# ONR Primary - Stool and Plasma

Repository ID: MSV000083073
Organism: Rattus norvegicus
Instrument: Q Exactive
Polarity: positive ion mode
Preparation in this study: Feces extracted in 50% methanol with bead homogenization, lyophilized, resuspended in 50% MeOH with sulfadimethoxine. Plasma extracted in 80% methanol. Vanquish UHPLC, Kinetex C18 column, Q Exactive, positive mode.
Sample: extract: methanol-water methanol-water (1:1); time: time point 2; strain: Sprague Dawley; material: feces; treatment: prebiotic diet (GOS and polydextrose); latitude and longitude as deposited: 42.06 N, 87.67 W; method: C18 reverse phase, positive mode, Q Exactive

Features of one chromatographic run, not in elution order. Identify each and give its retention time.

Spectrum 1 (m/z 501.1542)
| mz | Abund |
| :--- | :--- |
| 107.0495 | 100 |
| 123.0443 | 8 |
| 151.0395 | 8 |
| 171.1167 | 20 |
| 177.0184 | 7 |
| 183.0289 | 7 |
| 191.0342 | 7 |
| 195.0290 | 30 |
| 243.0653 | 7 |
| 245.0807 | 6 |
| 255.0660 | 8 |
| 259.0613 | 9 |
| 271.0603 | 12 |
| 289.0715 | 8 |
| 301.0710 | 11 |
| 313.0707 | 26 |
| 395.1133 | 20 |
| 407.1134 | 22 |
Ion C29H25O8+, likely [M+H]+ of C29H24O8; structure open. Class: Diarylheptanoids. RT = 315 s.
Ranked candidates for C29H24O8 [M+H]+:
gericudranin D, O=C1c2c(O)c(Cc3ccc(O)cc3)c(O)c(Cc3ccc(O)cc3)c2OC(c2ccc(O)cc2)C1O, p=0.13
other, p=0.87
Peak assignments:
107.0495 = C7H7O+
123.0443 = C7H7O2+
151.0395 = C8H7O3+
171.1167 = C13H15+
177.0184 = C9H5O4+
183.0289 = C8H7O5+
191.0342 = C10H7O4+
195.0290 = C9H7O5+
243.0653 = C14H11O4+
245.0807 = C14H13O4+
255.0660 = C15H11O4+
259.0613 = C14H11O5+
271.0603 = C15H11O5+
289.0715 = C15H13O6+
301.0710 = C16H13O6+
313.0707 = C17H13O6+ loss of C12H12O2
395.1133 = C22H19O7+ loss of C7H6O
407.1134 = C23H19O7+ loss of C6H6O

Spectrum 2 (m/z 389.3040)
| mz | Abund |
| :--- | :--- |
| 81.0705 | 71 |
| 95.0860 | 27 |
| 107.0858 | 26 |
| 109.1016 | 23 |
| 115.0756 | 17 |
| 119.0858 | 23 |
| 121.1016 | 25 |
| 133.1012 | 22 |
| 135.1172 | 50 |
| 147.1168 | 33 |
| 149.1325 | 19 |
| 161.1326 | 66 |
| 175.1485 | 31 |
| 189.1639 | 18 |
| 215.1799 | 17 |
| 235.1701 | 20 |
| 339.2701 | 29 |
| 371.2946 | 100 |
Composition C25H41O3+; not identified further. Class: Steroids and steroid derivatives. RT = 362 s.
Ranked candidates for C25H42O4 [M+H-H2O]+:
Methyl Deoxycholate, COC(=O)CCC(C)C1CCC2C3CCC4CC(O)CCC4(C)C3CC(O)C12C, p=0.23
COC1CCC2(C)C(CCC3C2CC(O)C2(C)C(C(C)CCC(=O)O)CCC32)C1, p=0.03
other, p=0.74
Peak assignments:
81.0705 = C6H9+
95.0860 = C7H11+
107.0858 = C8H11+
109.1016 = C8H13+
115.0756 = C6H11O2+
119.0858 = C9H11+
121.1016 = C9H13+
133.1012 = C10H13+
135.1172 = C10H15+
147.1168 = C11H15+
149.1325 = C11H17+
161.1326 = C12H17+
175.1485 = C13H19+
189.1639 = C14H21+
215.1799 = C16H23+ loss of C9H18O3
235.1701 = C15H23O2+ loss of C10H18O
371.2946 = C25H39O2+ loss of H2O

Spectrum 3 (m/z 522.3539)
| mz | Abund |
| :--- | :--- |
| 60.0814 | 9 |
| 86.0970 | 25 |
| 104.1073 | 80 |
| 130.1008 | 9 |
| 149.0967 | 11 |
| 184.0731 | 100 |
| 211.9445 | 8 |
Lipid: LPC 18:1 (C26H52NO7P, [M+H]+). RT = 385 s.
Peak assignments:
60.0814 = C3H10N+
86.0970 = C5H12N+
104.1073 = C5H14NO+
149.0967 = C10H13O+
184.0731 = C5H15NO4P+

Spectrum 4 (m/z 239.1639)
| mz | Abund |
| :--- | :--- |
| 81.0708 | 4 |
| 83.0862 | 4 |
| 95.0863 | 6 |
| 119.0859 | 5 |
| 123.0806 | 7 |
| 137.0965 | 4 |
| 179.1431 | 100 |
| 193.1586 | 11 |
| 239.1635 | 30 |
Composition C14H23O3+; not identified further. RT = 373 s.
Peak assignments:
81.0708 = C6H9+ loss of C8H14O3
83.0862 = C6H11+ loss of C8H12O3
95.0863 = C7H11+ loss of C7H12O3
119.0859 = C9H11+ loss of C5H12O3
123.0806 = C8H11O+ loss of C6H12O2
137.0965 = C9H13O+ loss of C5H10O2
179.1431 = C12H19O+ loss of C2H4O2
193.1586 = C13H21O+ loss of CH2O2
239.1635 = C14H23O3+ precursor

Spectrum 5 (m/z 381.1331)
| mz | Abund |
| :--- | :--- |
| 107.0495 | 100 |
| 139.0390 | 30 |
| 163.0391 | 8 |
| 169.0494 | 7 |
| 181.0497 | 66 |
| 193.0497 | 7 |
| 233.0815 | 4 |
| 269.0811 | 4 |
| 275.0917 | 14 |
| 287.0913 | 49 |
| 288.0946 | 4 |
Composition C22H21O6+; not identified further. Class: Diarylheptanoids. RT = 311 s.
Peak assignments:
107.0495 = C7H7O+
139.0390 = C7H7O3+
163.0391 = C9H7O3+
169.0494 = C8H9O4+
181.0497 = C9H9O4+
193.0497 = C10H9O4+ loss of C12H12O2
233.0815 = C13H13O4+ loss of C9H8O2
269.0811 = C16H13O4+ loss of C6H8O2
275.0917 = C15H15O5+ loss of C7H6O
287.0913 = C16H15O5+ loss of C6H6O

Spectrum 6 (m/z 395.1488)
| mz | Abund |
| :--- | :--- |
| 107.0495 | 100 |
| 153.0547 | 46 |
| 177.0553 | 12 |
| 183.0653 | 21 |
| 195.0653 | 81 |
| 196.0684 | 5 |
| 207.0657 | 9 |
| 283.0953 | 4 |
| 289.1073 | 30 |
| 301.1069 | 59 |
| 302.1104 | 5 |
Composition C23H23O6+; not identified further. Class: Diarylheptanoids. RT = 335 s.
Peak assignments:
107.0495 = C7H7O+
153.0547 = C8H9O3+
177.0553 = C10H9O3+
183.0653 = C9H11O4+
195.0653 = C10H11O4+
207.0657 = C11H11O4+ loss of C12H12O2
289.1073 = C16H17O5+ loss of C7H6O
301.1069 = C17H17O5+ loss of C6H6O

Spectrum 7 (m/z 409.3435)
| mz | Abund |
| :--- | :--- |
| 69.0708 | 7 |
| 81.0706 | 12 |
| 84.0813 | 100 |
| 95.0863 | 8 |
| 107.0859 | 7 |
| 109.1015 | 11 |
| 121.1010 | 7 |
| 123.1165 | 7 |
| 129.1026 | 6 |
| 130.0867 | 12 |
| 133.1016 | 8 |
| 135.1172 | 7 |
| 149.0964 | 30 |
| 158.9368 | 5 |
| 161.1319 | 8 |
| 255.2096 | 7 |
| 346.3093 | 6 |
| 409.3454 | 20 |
C24H44N2O3, [M+H]+: FA 18:2 amide of lysine or an isomer (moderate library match). Double-bond position and branching are not determined. Compound class: N-acyl amide. RT = 355 s.
Peak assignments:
81.0706 = C6H9+
84.0813 = C5H10N+
95.0863 = C7H11+
107.0859 = C8H11+
109.1015 = C8H13+
121.1010 = C9H13+
123.1165 = C9H15+
129.1026 = C6H13N2O+
130.0867 = C6H12NO2+
133.1016 = C10H13+
135.1172 = C10H15+
149.0964 = C10H13O+
161.1319 = C12H17+
409.3454 = C24H45N2O3+ precursor

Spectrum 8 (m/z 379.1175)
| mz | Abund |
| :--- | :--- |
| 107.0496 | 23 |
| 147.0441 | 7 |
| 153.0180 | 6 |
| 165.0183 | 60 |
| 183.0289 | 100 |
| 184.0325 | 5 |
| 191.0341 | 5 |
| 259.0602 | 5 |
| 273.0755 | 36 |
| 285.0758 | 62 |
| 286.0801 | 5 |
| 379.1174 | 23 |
Ion C22H19O6+, likely [M+H]+ of C22H18O6; structure open. Class: Diarylheptanoids. RT = 289 s.
Ranked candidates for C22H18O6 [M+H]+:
Phelligrin A, O=C1CC(c2ccc(O)cc2)Oc2cc(O)c(Cc3ccccc3O)c(O)c21, p=0.13
O=C1CC(c2ccc(O)cc2)Oc2c(Cc3ccccc3O)c(O)cc(O)c21 (in silico), p=0.04
other, p=0.83
Peak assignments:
107.0496 = C7H7O+
147.0441 = C9H7O2+
153.0180 = C7H5O4+
165.0183 = C8H5O4+
183.0289 = C8H7O5+ loss of C14H12O
191.0341 = C10H7O4+ loss of C12H12O2
259.0602 = C14H11O5+ loss of C8H8O
273.0755 = C15H13O5+ loss of C7H6O
285.0758 = C16H13O5+ loss of C6H6O
379.1174 = C22H19O6+ precursor

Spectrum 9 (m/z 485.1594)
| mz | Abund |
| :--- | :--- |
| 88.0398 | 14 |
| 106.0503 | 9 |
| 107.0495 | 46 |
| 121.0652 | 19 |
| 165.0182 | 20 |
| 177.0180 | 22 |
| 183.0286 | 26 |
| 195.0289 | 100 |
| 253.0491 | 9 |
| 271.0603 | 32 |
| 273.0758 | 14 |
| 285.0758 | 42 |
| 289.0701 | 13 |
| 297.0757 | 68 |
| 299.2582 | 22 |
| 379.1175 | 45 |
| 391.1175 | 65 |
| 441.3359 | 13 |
Ion C29H25O7+, likely [M+H]+ of C29H24O7; structure open. Class: Diarylheptanoids. RT = 348 s.
Peak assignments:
107.0495 = C7H7O+
121.0652 = C8H9O+
165.0182 = C8H5O4+
177.0180 = C9H5O4+
183.0286 = C8H7O5+
195.0289 = C9H7O5+
253.0491 = C15H9O4+
271.0603 = C15H11O5+
273.0758 = C15H13O5+
285.0758 = C16H13O5+
297.0757 = C17H13O5+ loss of C12H12O2
379.1175 = C22H19O6+ loss of C7H6O
391.1175 = C23H19O6+ loss of C6H6O

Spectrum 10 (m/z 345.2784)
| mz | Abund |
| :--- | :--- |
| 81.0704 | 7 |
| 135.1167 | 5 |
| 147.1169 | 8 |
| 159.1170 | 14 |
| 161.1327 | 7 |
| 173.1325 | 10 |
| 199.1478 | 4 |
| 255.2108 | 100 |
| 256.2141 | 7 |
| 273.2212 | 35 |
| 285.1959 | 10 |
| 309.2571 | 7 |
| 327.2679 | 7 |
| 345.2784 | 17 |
Composition C23H37O2+; not identified further. Class: Steroids and steroid derivatives. RT = 305 s.
Peak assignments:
81.0704 = C6H9+
135.1167 = C10H15+
147.1169 = C11H15+ loss of C12H22O2
159.1170 = C12H15+ loss of C11H22O2
161.1327 = C12H17+ loss of C11H20O2
173.1325 = C13H17+ loss of C10H20O2
199.1478 = C15H19+ loss of C8H18O2
255.2108 = C19H27+ loss of C4H10O2
273.2212 = C19H29O+ loss of C4H8O
327.2679 = C23H35O+ loss of H2O
345.2784 = C23H37O2+ precursor

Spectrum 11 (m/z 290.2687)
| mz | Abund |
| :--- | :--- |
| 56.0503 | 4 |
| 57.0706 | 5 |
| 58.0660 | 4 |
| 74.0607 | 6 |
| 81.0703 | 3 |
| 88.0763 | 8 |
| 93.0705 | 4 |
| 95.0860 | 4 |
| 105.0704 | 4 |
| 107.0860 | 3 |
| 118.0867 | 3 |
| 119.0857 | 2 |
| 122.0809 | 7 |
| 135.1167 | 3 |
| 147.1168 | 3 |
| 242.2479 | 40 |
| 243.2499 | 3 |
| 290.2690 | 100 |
Composition C16H36NO3+; not identified further. RT = 304 s.
Peak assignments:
56.0503 = C3H6N+
57.0706 = C4H9+
58.0660 = C3H8N+
74.0607 = C3H8NO+
81.0703 = C6H9+
88.0763 = C4H10NO+
93.0705 = C7H9+ loss of C9H27NO3
95.0860 = C7H11+ loss of C9H25NO3
105.0704 = C8H9+ loss of C8H27NO3
107.0860 = C8H11+ loss of C8H25NO3
118.0867 = C5H12NO2+ loss of C11H24O
119.0857 = C9H11+ loss of C7H25NO3
122.0809 = C4H12NO3+ loss of C12H24
135.1167 = C10H15+ loss of C6H21NO3
147.1168 = C11H15+ loss of C5H21NO3
242.2479 = C15H32NO+ loss of CH4O2
290.2690 = C16H36NO3+ precursor

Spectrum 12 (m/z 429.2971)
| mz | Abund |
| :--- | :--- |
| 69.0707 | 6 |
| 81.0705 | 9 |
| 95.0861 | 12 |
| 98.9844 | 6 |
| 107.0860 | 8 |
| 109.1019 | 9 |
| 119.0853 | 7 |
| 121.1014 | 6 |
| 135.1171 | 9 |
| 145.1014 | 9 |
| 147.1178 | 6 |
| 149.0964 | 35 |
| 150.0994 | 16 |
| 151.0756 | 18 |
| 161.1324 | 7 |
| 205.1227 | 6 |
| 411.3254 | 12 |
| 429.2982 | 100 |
Ion C25H42NaO4+, likely [M+Na]+ of C25H42O4; structure open. RT = 363 s.
Peak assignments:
69.0707 = C5H9+
81.0705 = C6H9+
95.0861 = C7H11+
107.0860 = C8H11+
109.1019 = C8H13+
119.0853 = C9H11+
121.1014 = C9H13+
135.1171 = C10H15+
145.1014 = C11H13+
147.1178 = C11H15+
149.0964 = C10H13O+
151.0756 = C9H11O2+
161.1324 = C12H17+
205.1227 = C13H17O2+
429.2982 = C25H42NaO4+ precursor

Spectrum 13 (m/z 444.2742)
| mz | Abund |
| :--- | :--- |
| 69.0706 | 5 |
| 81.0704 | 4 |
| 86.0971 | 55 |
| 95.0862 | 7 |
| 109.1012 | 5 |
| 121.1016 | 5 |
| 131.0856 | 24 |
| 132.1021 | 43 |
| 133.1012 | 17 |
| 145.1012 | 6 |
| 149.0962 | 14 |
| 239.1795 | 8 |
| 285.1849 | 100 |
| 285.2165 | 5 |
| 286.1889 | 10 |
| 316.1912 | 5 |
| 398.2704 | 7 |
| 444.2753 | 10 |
Ion C26H38NO5+, likely [M+H]+ of C26H37NO5; structure open. Class: Prenol lipids. RT = 324 s.
Ranked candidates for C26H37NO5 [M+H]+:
CCC(C)C(NC(=O)C(C)c1ccc2c(c1)CCC1C(C)(C(=O)O)CCCC21C)C(=O)O (in silico), p=0.10
other, p=0.90
Peak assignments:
69.0706 = C5H9+
81.0704 = C6H9+
86.0971 = C5H12N+
95.0862 = C7H11+
109.1012 = C8H13+
121.1016 = C9H13+
131.0856 = C10H11+
132.1021 = C6H14NO2+
133.1012 = C10H13+
145.1012 = C11H13+
149.0962 = C10H13O+
239.1795 = C18H23+
285.1849 = C19H25O2+ loss of C7H13NO3
316.1912 = C19H26NO3+ loss of C7H12O2
398.2704 = C25H36NO3+ loss of CH2O2
444.2753 = C26H38NO5+ precursor

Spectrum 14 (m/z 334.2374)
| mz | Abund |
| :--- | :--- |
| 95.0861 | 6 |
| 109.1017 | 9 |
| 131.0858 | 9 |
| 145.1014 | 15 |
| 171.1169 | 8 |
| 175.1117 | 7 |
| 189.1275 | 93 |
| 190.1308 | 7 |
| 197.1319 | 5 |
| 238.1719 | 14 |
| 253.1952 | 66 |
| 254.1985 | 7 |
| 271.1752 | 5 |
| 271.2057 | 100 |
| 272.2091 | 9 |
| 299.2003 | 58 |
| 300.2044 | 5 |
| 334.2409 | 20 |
Ion C20H32NO3+, likely [M+NH4]+ of C20H28O3; structure open. RT = 316 s.
Ranked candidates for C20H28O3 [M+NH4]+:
CC(C)(O)c1ccc2c(c1)CCC1C(C)(C(=O)O)CCCC21C, p=0.18
Majusanic acid E, CC(CO)c1ccc2c(c1)CCC1C(C)(C(=O)O)CCCC21C, p=0.06
other, p=0.76
Peak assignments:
95.0861 = C7H11+
109.1017 = C8H13+
131.0858 = C10H11+
145.1014 = C11H13+ loss of C9H19NO3
171.1169 = C13H15+ loss of C7H17NO3
175.1117 = C12H15O+ loss of C8H17NO2
189.1275 = C13H17O+ loss of C7H15NO2
238.1719 = C18H22+•
253.1952 = C19H25+ loss of CH7NO3
271.2057 = C19H27O+ loss of CH5NO2
299.2003 = C20H27O2+ loss of H2O + NH3
334.2409 = C20H32NO3+ precursor

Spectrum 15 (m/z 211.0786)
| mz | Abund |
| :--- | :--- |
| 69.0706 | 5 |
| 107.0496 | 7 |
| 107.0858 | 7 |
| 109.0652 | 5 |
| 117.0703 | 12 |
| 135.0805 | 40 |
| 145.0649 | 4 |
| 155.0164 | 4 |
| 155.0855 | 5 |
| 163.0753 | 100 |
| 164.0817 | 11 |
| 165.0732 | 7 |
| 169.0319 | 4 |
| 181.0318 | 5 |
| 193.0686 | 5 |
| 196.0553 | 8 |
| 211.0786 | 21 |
Composition C11H15O2S+; not identified further. RT = 335 s.
Peak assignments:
69.0706 = C5H9+ loss of C6H6O2S
107.0496 = C7H7O+ loss of C4H8OS
107.0858 = C8H11+ loss of C3H4O2S
109.0652 = C7H9O+ loss of C4H6OS
117.0703 = C9H9+ loss of C2H6O2S
135.0805 = C9H11O+ loss of C2H4OS
145.0649 = C10H9O+ loss of CH6OS
155.0164 = C7H7O2S+ loss of C4H8
163.0753 = C10H11O2+ loss of CH4S
165.0732 = C10H13S+ loss of CH2O2
169.0319 = C8H9O2S+ loss of C3H6
181.0318 = C9H9O2S+ loss of C2H6
193.0686 = C11H13OS+ loss of H2O
211.0786 = C11H15O2S+ precursor

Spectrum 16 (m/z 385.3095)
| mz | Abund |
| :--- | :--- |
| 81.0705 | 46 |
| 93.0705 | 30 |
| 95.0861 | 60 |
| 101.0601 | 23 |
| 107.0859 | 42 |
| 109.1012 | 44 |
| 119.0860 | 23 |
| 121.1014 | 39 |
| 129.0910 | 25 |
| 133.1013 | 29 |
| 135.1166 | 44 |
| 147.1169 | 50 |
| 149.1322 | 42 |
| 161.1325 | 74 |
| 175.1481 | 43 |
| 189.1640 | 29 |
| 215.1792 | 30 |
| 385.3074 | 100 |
Neutral formula C26H44O4 ([M+H-2H2O]+); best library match Obeticholic acid, SMILES C1CC2(C)C(CC1O)C(CC)C(O)C1C3CCC(C(C)CCC(=O)O)C3(C)CCC12. Class: Steroids and steroid derivatives. RT = 382 s.
Peak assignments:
81.0705 = C6H9+
93.0705 = C7H9+
95.0861 = C7H11+
101.0601 = C5H9O2+ (*C(C)CCC(=O)O)
107.0859 = C8H11+
109.1012 = C8H13+
119.0860 = C9H11+
121.1014 = C9H13+
133.1013 = C10H13+
135.1166 = C10H15+
147.1169 = C11H15+
149.1322 = C11H17+
161.1325 = C12H17+
175.1481 = C13H19+
189.1640 = C14H21+ loss of C12H20O2
385.3074 = C26H41O2+ precursor

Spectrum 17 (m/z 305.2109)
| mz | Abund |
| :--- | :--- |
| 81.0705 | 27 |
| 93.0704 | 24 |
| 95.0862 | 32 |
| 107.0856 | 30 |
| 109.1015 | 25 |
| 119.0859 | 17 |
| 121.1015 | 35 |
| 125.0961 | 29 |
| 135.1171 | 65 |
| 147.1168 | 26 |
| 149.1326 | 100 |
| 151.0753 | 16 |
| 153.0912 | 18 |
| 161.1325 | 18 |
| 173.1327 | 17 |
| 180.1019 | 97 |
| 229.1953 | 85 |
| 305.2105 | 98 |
Composition C19H29O3+; not identified further. RT = 277 s.
Peak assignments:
81.0705 = C6H9+
93.0704 = C7H9+
95.0862 = C7H11+
107.0856 = C8H11+ loss of C11H18O3
109.1015 = C8H13+ loss of C11H16O3
119.0859 = C9H11+ loss of C10H18O3
121.1015 = C9H13+ loss of C10H16O3
125.0961 = C8H13O+ loss of C11H16O2
135.1171 = C10H15+ loss of C9H14O3
147.1168 = C11H15+ loss of C8H14O3
149.1326 = C11H17+ loss of C8H12O3
151.0753 = C9H11O2+ loss of C10H18O
153.0912 = C9H13O2+ loss of C10H16O
161.1325 = C12H17+ loss of C7H12O3
173.1327 = C13H17+ loss of C6H12O3
229.1953 = C17H25+ loss of C2H4O3
305.2105 = C19H29O3+ precursor

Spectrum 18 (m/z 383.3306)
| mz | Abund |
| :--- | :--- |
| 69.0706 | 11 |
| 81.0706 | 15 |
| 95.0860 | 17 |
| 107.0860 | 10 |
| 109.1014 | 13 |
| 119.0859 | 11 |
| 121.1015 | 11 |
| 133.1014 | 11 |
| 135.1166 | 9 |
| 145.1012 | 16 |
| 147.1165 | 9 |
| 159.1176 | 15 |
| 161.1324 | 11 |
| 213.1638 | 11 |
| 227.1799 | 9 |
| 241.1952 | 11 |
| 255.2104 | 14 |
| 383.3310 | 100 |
Composition C27H43O+; not identified further. Class: Steroids and steroid derivatives. RT = 361 s.
Peak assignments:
69.0706 = C5H9+
81.0706 = C6H9+
95.0860 = C7H11+
107.0860 = C8H11+
109.1014 = C8H13+
119.0859 = C9H11+
121.1015 = C9H13+
133.1014 = C10H13+
135.1166 = C10H15+
145.1012 = C11H13+
147.1165 = C11H15+
159.1176 = C12H15+
161.1324 = C12H17+
213.1638 = C16H21+ loss of C11H22O
227.1799 = C17H23+ loss of C10H20O
241.1952 = C18H25+ loss of C9H18O
255.2104 = C19H27+ loss of C8H16O
383.3310 = C27H43O+ precursor

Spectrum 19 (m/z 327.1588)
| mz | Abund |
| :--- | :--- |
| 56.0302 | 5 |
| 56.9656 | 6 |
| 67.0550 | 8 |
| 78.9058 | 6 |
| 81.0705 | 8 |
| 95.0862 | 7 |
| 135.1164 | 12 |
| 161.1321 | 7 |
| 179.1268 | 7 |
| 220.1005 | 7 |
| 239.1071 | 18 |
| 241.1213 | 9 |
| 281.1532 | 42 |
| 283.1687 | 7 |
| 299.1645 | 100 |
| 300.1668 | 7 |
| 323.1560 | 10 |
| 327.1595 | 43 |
Composition C20H23O4+; not identified further. RT = 320 s.
Ranked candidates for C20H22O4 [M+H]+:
triptonolide, CC(C)c1ccc2c(c1O)C(=O)CC1C3=C(CCC21C)C(=O)OC3, p=0.23
CC(C)C1=CC2=CC3OC(=O)C4(C)CCC=C(C2=C(O)C1=O)C34C, p=0.11
CC(C)c1cc2c(cc1O)C1(C)CCCC3(C)C(=O)OC(=C31)C2=O, p=0.09
Triptoquinonide, CC(C)C1=CC(=O)C2=C(CCC3C4=C(CCC23C)C(=O)OC4)C1=O, p=0.05
other, p=0.52
Peak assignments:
67.0550 = C5H7+
81.0705 = C6H9+
95.0862 = C7H11+
135.1164 = C10H15+ loss of C10H8O4
161.1321 = C12H17+ loss of C8H6O4
239.1071 = C16H15O2+ loss of C4H8O2
281.1532 = C19H21O2+ loss of CH2O2
299.1645 = C19H23O3+ loss of CO
327.1595 = C20H23O4+ precursor

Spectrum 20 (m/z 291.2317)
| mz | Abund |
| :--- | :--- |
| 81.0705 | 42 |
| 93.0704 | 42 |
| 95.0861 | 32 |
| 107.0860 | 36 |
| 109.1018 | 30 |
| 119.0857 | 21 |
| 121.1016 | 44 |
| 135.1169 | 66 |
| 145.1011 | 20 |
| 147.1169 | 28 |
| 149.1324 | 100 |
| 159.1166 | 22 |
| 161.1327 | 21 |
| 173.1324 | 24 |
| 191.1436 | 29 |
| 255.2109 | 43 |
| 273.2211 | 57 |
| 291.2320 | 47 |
Ion C19H31O2+, likely [M+H]+ of C19H30O2; structure open. RT = 294 s.
Ranked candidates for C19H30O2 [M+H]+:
androst-5-en-3beta,17beta-diol, CC12CCC(O)CC1=CCC1C2CCC2(C)C(O)CCC12, p=0.11
other, p=0.89
Peak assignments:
81.0705 = C6H9+
93.0704 = C7H9+ loss of C12H22O2
95.0861 = C7H11+ loss of C12H20O2
107.0860 = C8H11+ loss of C11H20O2
109.1018 = C8H13+ loss of C11H18O2
119.0857 = C9H11+ loss of C10H20O2
121.1016 = C9H13+ loss of C10H18O2
135.1169 = C10H15+ loss of C9H16O2
145.1011 = C11H13+ loss of C8H18O2
147.1169 = C11H15+ loss of C8H16O2
149.1324 = C11H17+ loss of C8H14O2
159.1166 = C12H15+ loss of C7H16O2
161.1327 = C12H17+ loss of C7H14O2
173.1324 = C13H17+ loss of C6H14O2
191.1436 = C13H19O+ loss of C6H12O
255.2109 = C19H27+ loss of 2 H2O
273.2211 = C19H29O+ loss of H2O
291.2320 = C19H31O2+ precursor

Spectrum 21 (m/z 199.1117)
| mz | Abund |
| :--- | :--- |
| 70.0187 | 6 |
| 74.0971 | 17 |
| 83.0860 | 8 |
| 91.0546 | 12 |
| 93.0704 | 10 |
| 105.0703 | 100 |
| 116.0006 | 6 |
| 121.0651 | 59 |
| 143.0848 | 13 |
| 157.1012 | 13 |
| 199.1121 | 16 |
Composition C14H15O+; not identified further. RT = 331 s.
Peak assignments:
83.0860 = C6H11+ loss of C8H4O
91.0546 = C7H7+ loss of C7H8O
93.0704 = C7H9+ loss of C7H6O
105.0703 = C8H9+ loss of C6H6O
121.0651 = C8H9O+ loss of C6H6
157.1012 = C12H13+ loss of C2H2O
199.1121 = C14H15O+ precursor

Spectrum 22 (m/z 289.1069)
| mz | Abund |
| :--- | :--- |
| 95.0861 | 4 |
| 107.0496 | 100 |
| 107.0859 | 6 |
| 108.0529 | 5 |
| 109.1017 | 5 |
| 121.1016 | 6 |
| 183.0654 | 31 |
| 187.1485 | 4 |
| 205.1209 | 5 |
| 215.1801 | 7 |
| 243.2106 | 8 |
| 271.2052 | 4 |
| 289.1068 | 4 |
Ion C16H17O5+, likely [M+H]+ of C16H16O5; structure open. Class: Linear 1,3-diarylpropanoids. RT = 289 s.
Ranked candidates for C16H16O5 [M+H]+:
Asebogenin, COc1cc(O)c(C(=O)CCc2ccc(O)cc2)c(O)c1, p=0.18
COc1cc(O)cc(O)c1C(=O)CCc1ccc(O)cc1, p=0.05
other, p=0.77
Peak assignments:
95.0861 = C7H11+ loss of C9H6O5
107.0496 = C7H7O+ loss of C9H10O4
107.0859 = C8H11+ loss of C8H6O5
109.1017 = C8H13+ loss of C8H4O5
121.1016 = C9H13+ loss of C7H4O5
183.0654 = C9H11O4+ loss of C7H6O
289.1068 = C16H17O5+ precursor

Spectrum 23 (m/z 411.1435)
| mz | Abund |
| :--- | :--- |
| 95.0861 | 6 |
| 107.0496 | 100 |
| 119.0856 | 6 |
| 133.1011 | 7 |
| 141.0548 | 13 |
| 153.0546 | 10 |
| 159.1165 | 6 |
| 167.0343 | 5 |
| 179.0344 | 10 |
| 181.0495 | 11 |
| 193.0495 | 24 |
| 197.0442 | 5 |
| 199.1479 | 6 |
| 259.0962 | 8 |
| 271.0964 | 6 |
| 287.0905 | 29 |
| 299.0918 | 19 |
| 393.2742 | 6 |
Ion C23H23O7+, likely [M+H]+ of C23H22O7; structure open. Class: Diarylheptanoids. RT = 297 s.
Ranked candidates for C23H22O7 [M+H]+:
COc1cc(O)c(Cc2ccccc2O)c(O)c1C(=O)C(O)Cc1ccc(O)cc1 (in silico), p=0.15
other, p=0.85
Peak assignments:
95.0861 = C7H11+
107.0496 = C7H7O+
119.0856 = C9H11+
133.1011 = C10H13+
141.0548 = C7H9O3+
153.0546 = C8H9O3+
159.1165 = C12H15+
167.0343 = C8H7O4+
179.0344 = C9H7O4+
181.0495 = C9H9O4+
193.0495 = C10H9O4+
197.0442 = C9H9O5+
199.1479 = C15H19+
259.0962 = C15H15O4+ loss of C8H8O3
271.0964 = C16H15O4+ loss of C7H8O3
299.0918 = C17H15O5+ loss of C6H8O2

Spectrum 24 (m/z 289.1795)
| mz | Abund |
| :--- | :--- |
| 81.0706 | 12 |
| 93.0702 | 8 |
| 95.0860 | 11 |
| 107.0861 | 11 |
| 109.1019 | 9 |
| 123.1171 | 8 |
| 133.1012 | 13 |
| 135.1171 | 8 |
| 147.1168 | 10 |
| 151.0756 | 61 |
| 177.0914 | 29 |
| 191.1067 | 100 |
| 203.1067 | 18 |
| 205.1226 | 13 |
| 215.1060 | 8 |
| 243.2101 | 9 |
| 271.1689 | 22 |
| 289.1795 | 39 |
Composition C18H25O3+; not identified further. RT = 314 s.
Peak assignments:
81.0706 = C6H9+
93.0702 = C7H9+ loss of C11H16O3
95.0860 = C7H11+ loss of C11H14O3
107.0861 = C8H11+ loss of C10H14O3
109.1019 = C8H13+ loss of C10H12O3
123.1171 = C9H15+ loss of C9H10O3
133.1012 = C10H13+ loss of C8H12O3
135.1171 = C10H15+ loss of C8H10O3
147.1168 = C11H15+ loss of C7H10O3
151.0756 = C9H11O2+ loss of C9H14O
177.0914 = C11H13O2+ loss of C7H12O
191.1067 = C12H15O2+ loss of C6H10O
203.1067 = C13H15O2+ loss of C5H10O
205.1226 = C13H17O2+ loss of C5H8O
271.1689 = C18H23O2+ loss of H2O
289.1795 = C18H25O3+ precursor

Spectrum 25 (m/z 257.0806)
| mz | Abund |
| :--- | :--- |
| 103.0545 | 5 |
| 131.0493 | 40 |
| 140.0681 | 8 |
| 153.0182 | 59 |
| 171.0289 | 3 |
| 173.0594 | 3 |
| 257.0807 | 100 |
C15H12O4, seen as [M+H]+. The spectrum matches Pinocembrin, O=C1CC(c2ccccc2)Oc2cc(O)cc(O)c21 (MSI level 2). Class: Phenylpropanoids and polyketides > Flavonoids. RT = 300 s.
Peak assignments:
103.0545 = C8H7+ loss of C7H6O4
131.0493 = C9H7O+ loss of C6H6O3
153.0182 = C7H5O4+ loss of C8H8
173.0594 = C11H9O2+ loss of C4H4O2
257.0807 = C15H13O4+ precursor
